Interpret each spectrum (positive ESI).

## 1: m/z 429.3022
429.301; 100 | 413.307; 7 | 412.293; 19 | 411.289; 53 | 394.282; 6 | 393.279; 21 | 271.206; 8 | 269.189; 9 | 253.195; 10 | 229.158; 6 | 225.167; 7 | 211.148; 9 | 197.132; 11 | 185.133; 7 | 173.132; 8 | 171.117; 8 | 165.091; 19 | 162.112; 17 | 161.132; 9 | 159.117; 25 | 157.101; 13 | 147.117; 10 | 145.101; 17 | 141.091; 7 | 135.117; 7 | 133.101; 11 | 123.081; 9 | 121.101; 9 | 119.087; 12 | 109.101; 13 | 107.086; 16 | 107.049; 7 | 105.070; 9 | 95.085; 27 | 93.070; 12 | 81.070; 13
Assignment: The ion is C27H41O4+. Likely class: Steroids and steroid derivatives. It comes off at 229 s.
Peaks:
- 429.301: C27H41O4+ precursor
- 411.289: C27H39O3+ (H2O lost)
- 393.279: C27H37O2+ (2 H2O lost)
- 271.206: C19H27O+
- 269.189: C19H25O+
- 253.195: C19H25+
- 229.158: C16H21O+
- 211.148: C16H19+
- 197.132: C15H17+
- 185.133: C14H17+
- 173.132: C13H17+
- 171.117: C13H15+
- 165.091: C10H13O2+
- 161.132: C12H17+
- 159.117: C12H15+
- 157.101: C12H13+
- 147.117: C11H15+
- 145.101: C11H13+
- 141.091: C8H13O2+
- 135.117: C10H15+
- 133.101: C10H13+
- 123.081: C8H11O+
- 121.101: C9H13+
- 109.101: C8H13+
- 107.086: C8H11+
- 107.049: C7H7O+
- 105.070: C8H9+
- 95.085: C7H11+
- 93.070: C7H9+
- 81.070: C6H9+

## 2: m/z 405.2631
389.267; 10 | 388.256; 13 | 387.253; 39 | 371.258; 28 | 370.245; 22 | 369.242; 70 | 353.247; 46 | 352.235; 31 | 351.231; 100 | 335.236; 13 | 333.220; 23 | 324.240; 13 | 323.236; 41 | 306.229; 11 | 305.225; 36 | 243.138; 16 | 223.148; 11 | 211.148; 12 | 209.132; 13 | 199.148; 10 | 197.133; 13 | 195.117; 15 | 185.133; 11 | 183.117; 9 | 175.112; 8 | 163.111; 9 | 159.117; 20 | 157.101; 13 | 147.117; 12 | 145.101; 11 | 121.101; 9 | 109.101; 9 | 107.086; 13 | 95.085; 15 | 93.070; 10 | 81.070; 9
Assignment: [M+H]+ of C24H36O5. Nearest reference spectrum 3a-7,12-diketo-cholanic-acid, CC(CCC(=O)O)C1CCC2C3C(=O)CC4CC(O)CCC4(C)C3CC(=O)C12C; the fit is partial, so an isomer is as likely. Compound class: Lipids and lipid-like molecules / Steroids and steroid derivatives. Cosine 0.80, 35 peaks. It comes off at 229 s.
Peaks:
- 387.253: C24H35O4+ (H2O lost)
- 369.242: C24H33O3+ (2 H2O lost)
- 351.231: C24H31O2+ (3 H2O lost)
- 323.236: C23H31O+ (CH6O4 lost)
- 305.225: C23H29+
- 243.138: C16H19O2+
- 211.148: C16H19+
- 209.132: C16H17+
- 199.148: C15H19+
- 197.133: C15H17+
- 195.117: C15H15+
- 185.133: C14H17+
- 183.117: C14H15+
- 163.111: C11H15O+
- 159.117: C12H15+
- 157.101: C12H13+
- 147.117: C11H15+
- 145.101: C11H13+
- 121.101: C9H13+
- 109.101: C8H13+
- 107.086: C8H11+
- 95.085: C7H11+
- 93.070: C7H9+

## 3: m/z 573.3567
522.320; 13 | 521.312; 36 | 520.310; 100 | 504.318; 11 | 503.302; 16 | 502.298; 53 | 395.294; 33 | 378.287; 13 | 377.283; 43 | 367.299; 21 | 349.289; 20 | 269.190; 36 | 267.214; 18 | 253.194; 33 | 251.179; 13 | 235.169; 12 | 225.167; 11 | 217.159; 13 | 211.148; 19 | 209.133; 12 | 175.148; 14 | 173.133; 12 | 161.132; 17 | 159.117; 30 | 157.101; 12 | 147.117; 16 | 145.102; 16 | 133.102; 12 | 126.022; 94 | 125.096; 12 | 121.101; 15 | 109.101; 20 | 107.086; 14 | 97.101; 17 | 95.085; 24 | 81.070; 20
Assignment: C29H53N2O7S+; most likely C29H49NO7S as [M+NH4]+. No structure assigned. Likely class: Steroids and steroid derivatives. It comes off at 231 s.
Peaks:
- 520.310: C29H46NO5S+ (2 H2O + NH3 lost)
- 502.298: C29H44NO4S+ (H9NO3 lost)
- 367.299: C26H39O+
- 269.190: C19H25O+
- 267.214: C17H31S+
- 253.194: C19H25+
- 235.169: C15H23O2+
- 225.167: C14H25S+
- 217.159: C15H21O+
- 211.148: C16H19+
- 175.148: C13H19+
- 173.133: C13H17+
- 161.132: C12H17+
- 159.117: C12H15+
- 157.101: C12H13+
- 147.117: C11H15+
- 145.102: C11H13+
- 133.102: C10H13+
- 126.022: C2H8NO3S+
- 125.096: C8H13O+
- 121.101: C9H13+
- 109.101: C8H13+
- 107.086: C8H11+
- 97.101: C7H13+
- 95.085: C7H11+
- 81.070: C6H9+

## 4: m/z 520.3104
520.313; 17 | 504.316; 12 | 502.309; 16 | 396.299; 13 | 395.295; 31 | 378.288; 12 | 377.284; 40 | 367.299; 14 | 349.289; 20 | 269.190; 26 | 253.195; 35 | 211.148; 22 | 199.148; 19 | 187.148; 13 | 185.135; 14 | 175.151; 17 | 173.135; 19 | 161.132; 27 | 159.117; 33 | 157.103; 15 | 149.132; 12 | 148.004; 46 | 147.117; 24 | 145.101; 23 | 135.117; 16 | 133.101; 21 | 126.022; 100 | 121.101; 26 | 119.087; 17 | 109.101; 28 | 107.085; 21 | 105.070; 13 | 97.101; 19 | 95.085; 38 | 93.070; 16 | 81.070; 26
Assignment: Precursor ion composition C29H46NO5S+; no structure assigned. Possibly an in-source product of scan 3. It comes off at 231 s.
Peaks:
- 520.313: C29H46NO5S+ precursor
- 377.284: C27H37O+
- 367.299: C26H39O+
- 349.289: C26H37+
- 269.190: C19H25O+
- 253.195: C19H25+
- 211.148: C16H19+
- 199.148: C15H19+
- 187.148: C14H19+
- 185.135: C11H21S+
- 175.151: C10H23S+
- 173.135: C10H21S+
- 161.132: C12H17+
- 159.117: C12H15+
- 149.132: C11H17+
- 147.117: C11H15+
- 145.101: C11H13+
- 135.117: C10H15+
- 133.101: C10H13+
- 126.022: C2H8NO3S+
- 121.101: C9H13+
- 109.101: C8H13+
- 107.085: C8H11+
- 105.070: C8H9+
- 97.101: C7H13+
- 95.085: C7H11+
- 93.070: C7H9+
- 81.070: C6H9+

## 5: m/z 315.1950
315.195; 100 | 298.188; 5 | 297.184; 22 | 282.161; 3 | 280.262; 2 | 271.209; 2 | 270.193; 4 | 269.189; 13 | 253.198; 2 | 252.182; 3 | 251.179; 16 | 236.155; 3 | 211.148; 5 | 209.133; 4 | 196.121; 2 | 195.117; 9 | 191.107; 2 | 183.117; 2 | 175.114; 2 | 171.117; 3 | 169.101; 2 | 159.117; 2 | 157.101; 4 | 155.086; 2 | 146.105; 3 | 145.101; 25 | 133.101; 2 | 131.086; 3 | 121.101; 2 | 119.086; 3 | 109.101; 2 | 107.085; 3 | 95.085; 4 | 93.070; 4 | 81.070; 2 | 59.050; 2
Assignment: The ion is C20H27O3+. Likely class: Prenol lipids. It comes off at 231 s.
Peaks:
- 315.195: C20H27O3+ precursor
- 297.184: C20H25O2+ (H2O lost)
- 269.189: C19H25O+ (CH2O2 lost)
- 251.179: C19H23+ (CH2O2 + H2O lost)
- 211.148: C16H19+
- 209.133: C16H17+
- 195.117: C15H15+
- 191.107: C12H15O2+
- 183.117: C14H15+
- 171.117: C13H15+
- 169.101: C13H13+
- 159.117: C12H15+
- 157.101: C12H13+
- 155.086: C12H11+
- 145.101: C11H13+
- 133.101: C10H13+
- 131.086: C10H11+
- 121.101: C9H13+
- 119.086: C9H11+
- 109.101: C8H13+
- 107.085: C8H11+
- 95.085: C7H11+
- 93.070: C7H9+
- 81.070: C6H9+
- 59.050: C3H7O+

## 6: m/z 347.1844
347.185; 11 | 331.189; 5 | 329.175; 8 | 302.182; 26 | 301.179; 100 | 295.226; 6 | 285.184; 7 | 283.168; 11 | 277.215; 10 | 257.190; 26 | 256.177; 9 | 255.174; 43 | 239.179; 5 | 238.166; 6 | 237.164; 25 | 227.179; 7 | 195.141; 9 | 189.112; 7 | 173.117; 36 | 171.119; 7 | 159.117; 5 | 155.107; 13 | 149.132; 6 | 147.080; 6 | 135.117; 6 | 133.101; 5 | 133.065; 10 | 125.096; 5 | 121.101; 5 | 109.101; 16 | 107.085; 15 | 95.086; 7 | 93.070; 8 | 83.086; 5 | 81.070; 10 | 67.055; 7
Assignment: C20H27O5+; most likely C20H26O5 as [M+H]+. No structure assigned. It comes off at 232 s.
Peaks:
- 347.185: C20H27O5+ precursor
- 329.175: C20H25O4+ (H2O lost)
- 301.179: C19H25O3+ (CH2O2 lost)
- 285.184: C19H25O2+ (CH2O3 lost)
- 283.168: C19H23O2+ (CH2O2 + H2O lost)
- 257.190: C18H25O+ (C2H2O4 lost)
- 255.174: C18H23O+ (C2H4O4 lost)
- 239.179: C18H23+
- 237.164: C18H21+
- 227.179: C17H23+
- 189.112: C9H17O4+
- 173.117: C9H17O3+
- 159.117: C12H15+
- 155.107: C9H15O2+
- 149.132: C11H17+
- 147.080: C10H11O+
- 135.117: C10H15+
- 133.101: C10H13+
- 133.065: C9H9O+
- 125.096: C8H13O+
- 121.101: C9H13+
- 109.101: C8H13+
- 107.085: C8H11+
- 95.086: C7H11+
- 93.070: C7H9+
- 83.086: C6H11+
- 81.070: C6H9+
- 67.055: C5H7+

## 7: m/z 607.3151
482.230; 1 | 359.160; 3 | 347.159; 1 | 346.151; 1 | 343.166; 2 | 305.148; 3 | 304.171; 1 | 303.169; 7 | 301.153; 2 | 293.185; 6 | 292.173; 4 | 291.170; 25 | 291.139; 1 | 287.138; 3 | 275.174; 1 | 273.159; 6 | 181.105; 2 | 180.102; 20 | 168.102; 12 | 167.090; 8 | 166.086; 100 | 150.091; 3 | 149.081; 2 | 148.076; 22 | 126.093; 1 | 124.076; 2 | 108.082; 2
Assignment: The ion is C33H43N4O7+. Likely class: Tetrapyrroles and derivatives. It comes off at 232 s.
Peaks:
- 303.169: C17H23N2O3+
- 293.185: C16H25N2O3+
- 291.170: C16H23N2O3+
- 273.159: C16H21N2O2+
- 180.102: C10H14NO2+
- 168.102: C9H14NO2+
- 166.086: C9H12NO2+
- 148.076: C9H10NO+

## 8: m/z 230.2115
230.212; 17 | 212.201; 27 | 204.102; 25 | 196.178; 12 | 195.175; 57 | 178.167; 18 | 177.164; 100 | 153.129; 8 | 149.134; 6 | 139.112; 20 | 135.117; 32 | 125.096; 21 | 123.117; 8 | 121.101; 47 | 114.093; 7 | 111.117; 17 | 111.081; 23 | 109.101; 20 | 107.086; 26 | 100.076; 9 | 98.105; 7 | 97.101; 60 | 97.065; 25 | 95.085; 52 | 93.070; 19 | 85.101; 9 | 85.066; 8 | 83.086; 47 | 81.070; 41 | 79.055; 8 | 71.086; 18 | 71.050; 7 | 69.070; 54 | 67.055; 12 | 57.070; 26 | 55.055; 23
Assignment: The ion is C13H28NO2+. Likely class: Fatty Acyls. It comes off at 233 s.
Peaks:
- 230.212: C13H28NO2+ precursor
- 212.201: C13H26NO+ (H2O lost)
- 195.175: C13H23O+ (H2O + NH3 lost)
- 177.164: C13H21+ (2 H2O + NH3 lost)
- 135.117: C10H15+ (C3H13NO2 lost)
- 125.096: C8H13O+
- 123.117: C9H15+
- 121.101: C9H13+
- 114.093: C6H12NO+
- 111.117: C8H15+
- 111.081: C7H11O+
- 109.101: C8H13+
- 107.086: C8H11+
- 100.076: C5H10NO+
- 97.101: C7H13+
- 97.065: C6H9O+
- 95.085: C7H11+
- 93.070: C7H9+
- 85.101: C6H13+
- 85.066: C5H9O+
- 83.086: C6H11+
- 81.070: C6H9+
- 79.055: C6H7+
- 71.086: C5H11+
- 71.050: C4H7O+
- 69.070: C5H9+
- 67.055: C5H7+
- 57.070: C4H9+
- 55.055: C4H7+

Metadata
Species: Mus musculus
Instrument: Q-Exactive
Preparation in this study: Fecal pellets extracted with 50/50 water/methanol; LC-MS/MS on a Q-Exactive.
Cage: 6
Treatment: intermittent hypoxia (IHH)
Dose: 6 weeks
Material: feces
Setting: In chamber
Medium: high-fat diet
Genotype: LDLR knockout
Time: collection 5
Extract: 50/50 water/methanol
Latitude and longitude as deposited: 32.84 N, 117.26 W
Title: Mouse Fecal Metabolites
MassIVE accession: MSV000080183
